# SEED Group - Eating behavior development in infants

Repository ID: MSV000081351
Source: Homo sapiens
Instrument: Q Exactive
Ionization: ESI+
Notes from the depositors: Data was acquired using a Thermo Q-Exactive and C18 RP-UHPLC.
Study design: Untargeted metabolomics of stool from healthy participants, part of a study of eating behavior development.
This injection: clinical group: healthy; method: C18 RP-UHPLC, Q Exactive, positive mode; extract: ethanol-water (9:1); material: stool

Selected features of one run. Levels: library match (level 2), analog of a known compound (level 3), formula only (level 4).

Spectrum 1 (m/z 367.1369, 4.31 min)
[367.1361,100] C16H24NaO8+ (precursor) / [339.1774,8] / [307.1510,28] / [307.1145,54] C14H20NaO6+ (loss of C2H4O2) / [247.0936,9] C12H16NaO4+ / [217.1226,31] C14H17O2+ / [215.1279,8] C11H19O4+ / [183.1014,6] C10H15O3+ / [161.0598,14] C10H9O2+ / [155.1066,11] C9H15O2+ / [147.1169,10] C11H15+ / [143.1067,64] C8H15O2+ / [138.0547,11] / [123.0804,44] C8H11O+ / [121.1012,7] C9H13+ / [119.0856,9] C9H11+ / [105.0699,37] C8H9+ / [95.0855,11] C7H11+ / [93.0699,7] C7H9+ / [91.0541,8] C7H7+ / [81.0701,7] C6H9+ / [79.0544,9] C6H7+
ID: Ion C16H24NaO8+, likely [M+Na]+ of C16H24O8; structure open.
Possible structures for C16H24O8 [M+Na]+ (probability): CC(=O)OC1C(C)C(C)C(OC(C)=O)C(OC(C)=O)C1OC(C)=O 25%; [(2R,3S)-2,3,5-triacetyloxyoct-7-enyl] acetate, C=CCC(CC(OC(C)=O)C(COC(C)=O)OC(C)=O)OC(C)=O 6%; (2,3,4-triacetyloxy-5-methylcyclohexyl)methyl acetate, CC(=O)OCC1CC(C)C(OC(C)=O)C(OC(C)=O)C1OC(C)=O 5%; [(1R,2S,5R,6S)-2,5,6-triacetyloxycyclooctyl] acetate, CC(=O)OC1CCC(OC(C)=O)C(OC(C)=O)CCC1OC(C)=O 4%; none of these 60%

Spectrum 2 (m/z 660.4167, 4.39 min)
[447.3455,4] / [361.2224,3] / [317.1953,9] C16H29O6+ / [273.1693,14] C14H25O5+ / [230.1466,6] / [229.1435,97] C12H21O4+ / [221.1388,6] C10H21O5+ / [177.1122,16] / [139.1117,5] C9H15O+ / [133.0859,49] / [131.0702,4] / [124.0805,4] / [121.1012,5] C9H13+ / [102.0675,9] / [90.0629,4] / [89.0597,100] C4H9O2+ / [87.0442,23] C4H7O2+ / [81.0700,3] / [80.0546,9] / [73.0650,6] C4H9O+ / [73.0287,19] C3H5O2+ / [58.0417,4]
ID: Ion C30H62NO14+, likely [M+NH4]+ of C30H58O14; structure open.
Possible structures for C30H58O14 [M+NH4]+ (probability): O=C(CCCCCCCCC(=O)OCCOCCOCCOCCOCCO)OCCOCCOCCOCCOCCO (in silico) 11%; O=C(O)CCCCCCCCC(=O)OCCOCCOCCOCCOCCOCCOCCOCCOCCOCCO (in silico) 5%; none of these 84%

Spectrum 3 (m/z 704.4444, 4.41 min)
[447.3477,3] / [361.2232,4] / [317.1958,10] C16H29O6+ / [273.1695,16] C14H25O5+ / [230.1467,5] / [229.1435,100] C12H21O4+ / [177.1124,7] / [139.1117,6] C9H15O+ / [133.0860,28] / [121.1012,6] C9H13+ / [95.0856,3] / [95.0492,4] / [93.0699,5] C7H9+ / [91.0543,4] / [89.0598,52] C4H9O2+ / [87.0442,11] C4H7O2+ / [83.0493,5] C5H7O+ / [81.0700,7] C6H9+ / [81.0337,7] C5H5O+ / [79.0544,6] C6H7+ / [73.0286,5] C3H5O2+ / [67.0546,3]
ID: Ion C32H66NO15+, likely [M+NH4]+ of C32H62O15; structure open.
Possible structures for C32H62O15 [M+NH4]+ (probability): O=C(O)CCCCCCCCC(=O)OCCOCCOCCOCCOCCOCCOCCOCCOCCOCCOCCO (in silico) 12%; O=C(CCCCCCCCC(=O)OCCOCCOCCOCCOCCOCCO)OCCOCCOCCOCCOCCO (in silico) 4%; none of these 84%

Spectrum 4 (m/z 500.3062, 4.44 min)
[464.2839,5] C22H42NO9+ (loss of 2 H2O) / [439.1877,5] / [236.1367,9] / [235.1334,9] C14H19O3+ / [215.1279,9] C11H19O4+ / [177.1122,6] / [175.1334,5] C9H19O3+ / [175.1120,7] C12H15O+ / [143.1067,100] C8H15O2+ / [133.1010,6] / [133.0859,24] / [126.0219,5] / [121.0753,35] / [117.0911,11] C6H13O2+ / [103.0390,9] C4H7O3+ / [89.0597,49] C4H9O2+ / [87.0441,13] C4H7O2+ / [86.0965,5] / [81.0700,5] C6H9+ / [73.0288,8] C3H5O2+ / [69.0338,8] C4H5O+ / [59.0496,41] C3H7O+
ID: Ion C22H46NO11+, likely [M+NH4]+ of C22H42O11; structure open. Likely class: Carboxylic acids and derivatives.
Possible structures for C22H42O11 [M+NH4]+ (probability): CCCCCC(=O)OCCOCCOCCOCCOCCOCCOCCOCC(=O)O 52%; none of these 48%

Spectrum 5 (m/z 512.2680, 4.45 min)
[339.2686,15] C24H35O+ / [321.2573,19] C24H33+ / [211.1483,8] C16H19+ / [161.1327,9] C12H17+ / [159.1171,11] C12H15+ / [157.1013,9] C12H13+ / [147.1169,10] C11H15+ / [145.1013,11] C11H13+ / [143.1067,26] C8H15O2+ / [135.1170,8] C10H15+ / [133.1011,15] / [133.0861,8] / [121.1012,6] C9H13+ / [119.0855,7] C9H11+ / [109.1012,7] C8H13+ / [107.0854,7] C8H11+ / [105.0699,6] C8H9+ / [95.0855,9] C7H11+ / [89.0598,20] / [85.0649,19] C5H9O+ / [81.0700,13] C6H9+ / [76.0395,100] C2H6NO2+
ID: The ion is C26H42NO7S+.
Possible structures (probability): CC(CCC(=O)NCC(=O)O)C1CCC2C3CC=C4CC(OS(=O)(=O)O)CCC4(C)C3CCC12C as [M+H]+ 12%; CC(CCC(=O)NCC(=O)O)C1CCC2C3C(O)CC4CC(OS(=O)(=O)O)CCC4(C)C3CCC12C as [M+H-H2O]+ 4%; none of these 84%

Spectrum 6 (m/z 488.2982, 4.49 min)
[488.2984,100] C26H43NNaO6+ (precursor) / [471.2922,1] / [470.2882,8] C26H41NNaO5+ (loss of H2O) / [452.2724,1] / [447.3492,1] / [428.8527,2] / [414.2693,1] / [413.2670,9] C24H38NaO4+ (loss of C2H5NO2) / [401.1313,1] / [177.1124,1] / [133.0859,4] / [107.0856,1] C8H11+ / [98.0211,1] C2H5NNaO2+ / [95.0855,2] C7H11+ / [93.0698,1] C7H9+ / [89.0598,10] / [87.0441,4] C4H7O2+ / [81.0702,2] C6H9+ / [80.0545,1] / [79.0544,2] C6H7+ / [73.0286,4] C3H5O2+ / [72.0811,1] C4H10N+
ID: Ion C26H43NNaO6+, likely [M+Na]+ of C26H43NO6; structure open.

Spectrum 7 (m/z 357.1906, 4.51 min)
[297.1718,11] / [251.0957,10] / [237.1484,40] C14H21O3+ / [183.1015,57] C10H15O3+ / [177.1273,75] C12H17O+ / [159.1168,60] C12H15+ / [153.1273,31] C10H17O+ / [135.1167,58] C10H15+ / [133.1011,31] / [131.0854,25] C10H11+ / [123.0804,100] C8H11O+ / [119.0855,80] C9H11+ / [117.0698,21] C9H9+ / [107.0855,43] C8H11+ / [105.0698,53] C8H9+ / [95.0854,34] C7H11+ / [93.0698,40] C7H9+ / [91.0542,30] C7H7+ / [81.0700,32] C6H9+ / [79.0543,18] C6H7+ / [71.0494,27] C4H7O+ / [67.0545,23] C5H7+
ID: Ion C18H29O7+, likely [M+H]+ of C18H28O7; structure open.

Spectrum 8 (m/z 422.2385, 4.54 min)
[387.2398,8] / [369.2425,7] / [285.1697,7] C15H25O5+ / [255.1588,44] C14H23O4+ / [165.1276,29] C11H17O+ / [147.1167,100] C11H15+ / [141.0909,23] C8H13O2+ / [119.0855,27] C9H11+ / [117.0543,7] C5H9O3+ / [109.1011,52] C8H13+ / [109.0648,16] C7H9O+ / [107.0856,10] C8H11+ / [105.0698,27] C8H9+ / [95.0855,14] C7H11+ / [91.0542,18] C7H7+ / [89.0597,13] C4H9O2+ / [85.0648,20] C5H9O+ / [83.0491,8] C5H7O+ / [81.0700,47] C6H9+ / [79.0543,11] C6H7+ / [67.0545,31] C5H7+ / [57.0340,8] C3H5O+
ID: Ion C19H36NO9+, likely [M+NH4]+ of C19H32O9; structure open. Likely class: Carboxylic acids and derivatives.

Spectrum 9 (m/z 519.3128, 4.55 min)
[519.3145,100] C24H48NaO10+ (precursor) / [448.2976,4] / [447.3450,2] / [447.2928,33] C21H44NaO8+ (loss of C3H4O2) / [429.2825,4] C21H42NaO7+ (loss of C3H6O3) / [371.2378,3] / [177.1123,5] / [163.0765,5] / [133.0859,19] / [131.0859,3] C10H11+ / [109.1012,4] C8H13+ / [107.0855,3] C8H11+ / [104.0545,6] / [103.0388,2] C4H7O3+ / [102.0676,5] / [89.0597,41] C4H9O2+ / [87.0441,15] C4H7O2+ / [81.0700,4] C6H9+ / [80.0545,3] / [79.0543,4] C6H7+ / [73.0287,10] C3H5O2+ / [67.0545,4] C5H7+
ID: Ion C24H48NaO10+, likely [M+Na]+ of C24H48O10; structure open.
Possible structures for C24H48O10 [M+Na]+ (probability): CCCCCCCOCCOCCOCCOCCOCCOCCOCCOCCC(=O)O 28%; CCCCCCCCCCCC(=O)OCC(O)COCC(O)COCC(O)COCC(O)CO 5%; CCCCCCC(OCC(O)CO)C(O)C(O)C(CCCCCCCC(=O)O)OCC(O)CO 4%; none of these 63%

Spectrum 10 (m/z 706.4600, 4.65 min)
[177.1120,5] / [144.1102,3] / [143.1067,100] C8H15O2+ / [133.0859,21] / [131.0857,3] / [105.0699,4] / [95.0488,3] / [91.0543,3] / [89.0597,40] C4H9O2+ / [87.0441,10] C4H7O2+ / [83.0492,4] C5H7O+ / [81.0700,4] / [81.0337,6] C5H5O+ / [79.0545,5] C6H7+ / [73.0288,4] C3H5O2+ / [71.0859,4]
ID: Ion C32H68NO15+, likely [M+NH4]+ of C32H64O15; structure open.
Possible structures for C32H64O15 [M+NH4]+ (probability): CCCCCC(=O)OCCOCCOCCOCCOCCOCCOCCOCCOCCOCCOCCOCCOCCO (in silico) 18%; none of these 82%

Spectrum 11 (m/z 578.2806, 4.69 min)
[261.1482,19] C16H21O3+ / [201.1273,93] C14H17O+ / [183.1167,23] C14H15+ / [177.1124,12] / [159.1168,30] C12H15+ / [157.1012,10] C12H13+ / [155.0857,13] C12H11+ / [147.0804,12] C10H11O+ / [143.0856,100] C11H11+ / [133.0859,32] / [131.0854,18] C10H11+ / [129.0697,10] C10H9+ / [121.0648,11] C8H9O+ / [117.0699,22] C9H9+ / [102.0674,9] / [95.0491,75] C6H7O+ / [91.0543,12] C7H7+ / [89.0597,63] C4H9O2+ / [87.0440,21] C4H7O2+ / [81.0700,14] C6H9+ / [80.0545,10] / [73.0286,23] C3H5O2+
ID: Ion C26H44NO13+, likely [M+NH4]+ of C26H40O13; structure open.

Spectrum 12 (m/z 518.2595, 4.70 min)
[321.1689,18] C18H25O5+ / [261.1482,28] C16H21O3+ / [201.1273,100] C14H17O+ / [183.1372,14] C11H19O2+ / [183.1170,26] C14H15+ / [159.1169,21] C12H15+ / [157.1012,16] C12H13+ / [155.0852,17] C12H11+ / [143.0855,77] C11H11+ / [142.9386,27] / [133.0859,49] / [131.0853,18] C10H11+ / [117.0698,76] C9H9+ / [95.0491,50] C6H7O+ / [93.0698,16] C7H9+ / [91.0542,13] C7H7+ / [89.0597,94] C4H9O2+ / [87.0440,24] C4H7O2+ / [81.0701,25] C6H9+ / [79.0544,14] C6H7+ / [73.0286,21] C3H5O2+ / [67.0546,13] C5H7+
ID: Ion C24H40NO11+, likely [M+NH4]+ of C24H36O11; structure open.

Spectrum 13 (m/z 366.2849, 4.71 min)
[349.2585,6] C18H37O6+ (loss of NH3) / [307.1872,6] / [307.1510,26] / [307.1145,24] / [305.1363,7] / [247.1310,7] / [225.1850,22] / [225.1506,5] / [165.1271,9] C11H17O+ / [157.1224,41] C9H17O2+ / [147.1168,5] C11H15+ / [121.0648,14] C8H9O+ / [119.0853,5] C9H11+ / [117.0908,8] C6H13O2+ / [115.0753,15] C6H11O2+ / [101.0962,6] C6H13O+ / [99.0804,22] C6H11O+ / [93.0700,11] C7H9+ / [81.0699,9] C6H9+ / [79.0543,12] C6H7+ / [59.0496,27] C3H7O+ / [57.0339,100] C3H5O+
ID: Ion C18H40NO6+, likely [M+NH4]+ of C18H36O6; structure open.
Possible structures for C18H36O6 [M+NH4]+ (probability): 1,5,9,13,17,21-hexaoxacyclotetracosane, C1COCCCOCCCOCCCOCCCOCCCOC1 8%; CC1COC(C)COC(C)COC(C)COC(C)COC(C)CO1 6%; C=CCOCC(C)OCC(C)OCC(C)OCC(C)OCC(C)O 4%; none of these 82%

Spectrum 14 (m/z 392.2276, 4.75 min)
[255.1590,31] C14H23O4+ / [225.1853,12] C14H25O2+ / [195.1379,100] C12H19O2+ / [177.1274,58] C12H17O+ / [159.1168,23] C12H15+ / [153.0911,8] C9H13O2+ / [150.0271,8] / [149.1324,47] C11H17+ / [149.0233,52] C8H5O3+ / [139.0750,10] C8H11O2+ / [135.1167,56] C10H15+ / [133.1011,14] / [121.1011,8] C9H13+ / [121.0645,8] C8H9O+ / [107.0855,24] C8H11+ / [95.0855,32] C7H11+ / [93.0698,25] C7H9+ / [81.0699,19] C6H9+ / [79.0545,7] C6H7+ / [71.0858,9] C5H11+ / [69.0702,7] C5H9+ / [57.0703,7] C4H9+
ID: Ion C18H34NO8+, likely [M+NH4]+ of C18H30O8; structure open.

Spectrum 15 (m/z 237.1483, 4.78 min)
[237.1473,11] C14H21O3+ (precursor) / [209.1649,5] / [195.1505,5] / [178.1309,6] / [177.1274,100] C12H17O+ (loss of C2H4O2) / [159.1169,16] C12H15+ (loss of C2H6O3) / [135.1167,20] C10H15+ / [135.0805,11] C9H11O+ / [133.1012,8] / [131.0855,11] C10H11+ / [121.1012,4] C9H13+ / [121.0648,8] C8H9O+ / [119.0855,14] C9H11+ / [117.0698,8] C9H9+ / [116.9860,4] / [107.0855,14] C8H11+ / [105.0699,9] C8H9+ / [93.0699,18] C7H9+ / [91.0542,6] C7H7+ / [79.0544,5] C6H7+ / [67.0545,5] C5H7+ / [57.0339,5] C3H5O+
ID: Ion C14H21O3+, likely [M+H]+ of C14H20O3; structure open.

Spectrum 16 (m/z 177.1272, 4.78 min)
[177.1271,100] C12H17O+ (precursor) / [159.1169,38] C12H15+ (loss of H2O) / [149.0123,30] / [135.1167,23] C10H15+ (loss of C2H2O) / [135.0806,31] C9H11O+ (loss of C3H6) / [134.9962,35] / [131.0855,33] C10H11+ (loss of C2H6O) / [125.0026,33] / [119.0856,47] C9H11+ (loss of C3H6O) / [117.0697,20] C9H9+ (loss of C3H8O) / [116.9859,36] / [107.0855,34] C8H11+ (loss of C4H6O) / [105.0700,27] C8H9+ (loss of C4H8O) / [98.9753,29] / [95.0855,17] C7H11+ (loss of C5H6O) / [93.0699,52] C7H9+ (loss of C5H8O) / [91.0543,22] C7H7+ (loss of C5H10O) / [84.9596,21] / [79.0545,18] C6H7+ (loss of C6H10O) / [67.0545,17] C5H7+ / [57.0340,19] C3H5O+ / [56.9652,25]
ID: The ion is C12H17O+.

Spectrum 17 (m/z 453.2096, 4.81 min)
[453.2104,100] C21H34NaO9+ (precursor) / [393.1895,97] C19H30NaO7+ (loss of C2H4O2) / [393.1496,35] / [333.1675,62] C17H26NaO5+ / [333.1305,27] C16H22NaO6+ / [273.1459,21] C15H22NaO3+ / [225.1850,46] C14H25O2+ / [191.1430,15] C13H19O+ / [173.1323,24] C13H17+ / [149.0961,42] C10H13O+ / [133.1011,40] / [131.0855,36] C10H11+ / [121.1010,15] C9H13+ / [117.0908,21] C6H13O2+ / [107.0855,17] C8H11+ / [105.0700,19] C8H9+ / [93.0700,16] C7H9+ / [91.0542,14] C7H7+ / [89.0598,14] C4H9O2+ / [87.0441,28] C4H7O2+ / [81.0700,13] C6H9+ / [59.0496,86] C3H7O+
ID: Ion C21H34NaO9+, likely [M+Na]+ of C21H34O9; structure open.

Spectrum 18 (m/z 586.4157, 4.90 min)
[243.1951,15] C14H27O3+ / [226.1885,7] / [225.1850,100] C14H25O2+ / [163.1479,4] C12H19+ / [133.0859,13] / [95.0856,4] / [89.0597,24] C4H9O2+ / [87.0441,4] / [81.0699,5] C6H9+ / [69.0702,3] / [59.0495,6] C3H7O+
ID: Ion C28H60NO11+, likely [M+NH4]+ of C28H56O11; structure open. Likely class: Fatty Acyls.

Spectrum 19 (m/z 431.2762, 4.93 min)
[431.2770,100] C24H40NaO5+ (precursor) / [415.2543,1] / [403.1465,3] / [371.1503,3] / [177.1122,4] / [175.1112,7] C12H15O+ / [157.1012,1] C12H13+ / [133.1010,5] / [133.0860,14] / [131.0855,3] C10H11+ / [121.1013,3] C9H13+ / [119.0855,5] C9H11+ / [109.1011,4] C8H13+ / [107.0855,3] C8H11+ / [105.0698,4] C8H9+ / [95.0856,5] C7H11+ / [93.0700,3] C7H9+ / [91.0543,2] C7H7+ / [89.0597,23] / [81.0700,3] C6H9+ / [79.0546,2] C6H7+ / [67.0545,3] C5H7+
ID: Ion C24H40NaO5+, likely [M+Na]+ of C24H40O5; structure open.

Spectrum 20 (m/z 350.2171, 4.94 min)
[286.9311,8] / [271.1902,7] C15H27O4+ (loss of CH5NO3) / [227.2003,24] C14H27O2+ / [226.1886,7] / [225.1850,20] C14H25O2+ / [217.1073,86] C10H17O5+ / [199.1698,7] C12H23O2+ / [175.0964,15] C8H15O4+ / [163.1481,4] C12H19+ / [157.0860,39] C8H13O3+ / [115.0753,13] C6H11O2+ / [113.0596,7] C6H9O2+ / [97.0648,100] C6H9O+ / [95.0855,6] C7H11+ / [91.0542,4] C7H7+ / [90.9766,20] / [89.0598,11] C4H9O2+ / [83.0856,4] C6H11+ / [81.0701,9] C6H9+ / [79.0544,76] C6H7+ / [69.0701,17] C5H9+ / [67.0546,22] C5H7+
ID: Ion C16H32NO7+, likely [M+NH4]+ of C16H28O7; structure open.

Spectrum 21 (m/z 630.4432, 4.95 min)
[243.1952,10] C14H27O3+ / [226.1882,6] / [225.1850,100] C14H25O2+ / [177.1121,6] / [133.0858,16] / [95.0855,4] / [89.0597,29] C4H9O2+ / [87.0441,7] C4H7O2+ / [81.0700,3] / [73.0286,4]
ID: Ion C30H64NO12+, likely [M+NH4]+ of C30H60O12; structure open. Likely class: Fatty Acyls.

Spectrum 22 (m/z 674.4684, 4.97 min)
[243.1954,9] C14H27O3+ / [226.1882,6] / [225.1850,100] C14H25O2+ / [177.1121,6] / [133.0859,20] / [95.0855,4] C7H11+ / [89.0597,34] C4H9O2+ / [87.0441,7] C4H7O2+ / [81.0701,5] C6H9+ / [73.0287,5] C3H5O2+
ID: Ion C32H68NO13+, likely [M+NH4]+ of C32H64O13; structure open. Likely class: Fatty Acyls.
Possible structures for C32H64O13 [M+NH4]+ (probability): O=C(CCCCCCCCCCCO)OCCOCCOCCOCCOCCOCCOCCOCCOCCOCCO (in silico) 12%; O=C(O)CCCCCCCCCCCOCCOCCOCCOCCOCCOCCOCCOCCOCCOCCO (in silico) 3%; none of these 85%

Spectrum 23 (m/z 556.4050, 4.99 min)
[447.3461,4] / [225.1849,14] C14H25O2+ / [175.1329,10] C9H19O3+ / [171.1378,5] C10H19O2+ / [133.0858,9] / [117.0910,33] C6H13O2+ / [115.0753,57] C6H11O2+ / [97.0648,12] C6H9O+ / [89.0597,17] C4H9O2+ / [87.0441,6] C4H7O2+ / [81.0700,4] / [69.0702,3] / [59.0496,100] C3H7O+ / [57.0340,11] C3H5O+
ID: Ion C27H58NO10+, likely [M+NH4]+ of C27H54O10; structure open.
Possible structures for C27H54O10 [M+NH4]+ (probability): CC(O)COC(C)COC(C)COC(C)COC(C)COC(C)COC(C)COC(C)COCC1CO1 (in silico) 11%; CC(CO)OCC(C)OCC(C)OCC(C)OCC(C)OCC(C)OCC(C)OCC(C)OCC1CO1 (in silico) 3%; none of these 86%

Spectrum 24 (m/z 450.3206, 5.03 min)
[414.3002,100] C26H40NO3+ (loss of 2 H2O) / [339.2683,33] C24H35O+ / [321.2574,22] C24H33+ / [215.1797,15] C16H23+ / [201.1637,21] C15H21+ / [193.1586,18] / [175.1482,78] C13H19+ / [158.0813,20] C7H12NO3+ / [147.1170,26] C11H15+ / [135.1169,18] C10H15+ / [133.1012,35] / [121.1012,16] C9H13+ / [119.0855,38] C9H11+ / [111.0805,20] / [109.1011,21] C8H13+ / [107.0855,20] C8H11+ / [105.0699,21] C8H9+ / [95.0855,30] C7H11+ / [93.0699,20] C7H9+ / [85.0649,17] C5H9O+ / [81.0700,31] C6H9+ / [76.0395,40] C2H6NO2+
ID: Formula C26H43NO5, ion [M+H]+. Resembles Glycoursodeoxycholic acid (CC(CCC(=O)NCC(=O)O)C1CCC2C3C(O)CC4CC(O)CCC4(C)C3CCC12C) but not peak for peak; possibly an isomer. The isomer glycodeoxycholic acid (CC(CCC(=O)NCC(=O)O)C1CCC2C3CCC4CC(O)CCC4(C)C3CC(O)C12C) fits about as well.

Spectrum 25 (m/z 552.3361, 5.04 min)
[493.2371,5] / [347.2076,12] C17H31O7+ / [216.1303,5] / [215.1278,100] C11H19O4+ / [177.1116,5] / [173.1326,4] C13H17+ / [171.1167,6] C13H15+ / [133.1012,5] / [133.0859,15] / [125.0962,6] C8H13O+ / [119.0856,4] C9H11+ / [107.0856,6] C8H11+ / [97.1012,5] C7H13+ / [95.0854,6] C7H11+ / [93.0699,6] C7H9+ / [91.0541,5] C7H7+ / [89.0597,38] C4H9O2+ / [87.0441,11] C4H7O2+ / [81.0701,8] C6H9+ / [79.0544,5] C6H7+ / [73.0285,5] C3H5O2+ / [67.0545,4] C5H7+
ID: Ion C26H50NO11+, likely [M+NH4]+ of C26H46O11; structure open.
Possible structures for C26H46O11 [M+NH4]+ (probability): O=C(O)CCCCCCCC(=O)OCCOCCOCCOCCOC(=O)CCCCCCCC(=O)O (in silico) 13%; none of these 87%
